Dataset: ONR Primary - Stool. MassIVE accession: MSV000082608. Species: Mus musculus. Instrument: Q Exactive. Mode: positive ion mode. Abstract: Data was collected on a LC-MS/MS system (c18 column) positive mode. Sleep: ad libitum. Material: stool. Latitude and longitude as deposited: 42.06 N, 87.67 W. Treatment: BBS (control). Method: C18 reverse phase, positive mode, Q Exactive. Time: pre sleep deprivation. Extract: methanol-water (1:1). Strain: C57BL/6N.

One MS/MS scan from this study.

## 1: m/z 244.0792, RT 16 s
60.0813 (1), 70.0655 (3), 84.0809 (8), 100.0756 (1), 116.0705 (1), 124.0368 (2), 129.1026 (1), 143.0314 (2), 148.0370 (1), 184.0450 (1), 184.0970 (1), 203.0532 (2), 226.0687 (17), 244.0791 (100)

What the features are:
1 (244.0792): C8H15NNaO6+; most likely C8H15NO6 as [M+Na]+. No structure assigned. Confidence 0.96.
Ranked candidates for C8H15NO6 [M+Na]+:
N-acetylglucosamine, CC(=O)NC1C(O)OC(CO)C(O)C1O 0.11
N-Acetyl-D-Mannosamine, CC(=O)NC(C=O)C(O)C(O)C(O)CO 0.07
CN(C=O)C1C(O)OC(CO)C(O)C1O 0.04
something else 0.78
Fragment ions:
244.0791 C8H15NNaO6+ (precursor)
226.0687 C8H13NNaO5+ loss of H2O
203.0532 C6H12NaO6+ loss of C2H3N
143.0314 C4H8NaO4+ loss of C4H7NO2
124.0368 C4H7NNaO2+ loss of C4H8O4
116.0705 C5H10NO2+ loss of C3H5NaO4
100.0756 C5H10NO+ loss of C3H5NaO5
84.0809 C5H10N+ loss of C3H5NaO6
70.0655 C4H8N+ loss of C4H7NaO6
60.0813 C3H10N+ loss of C5H5NaO6
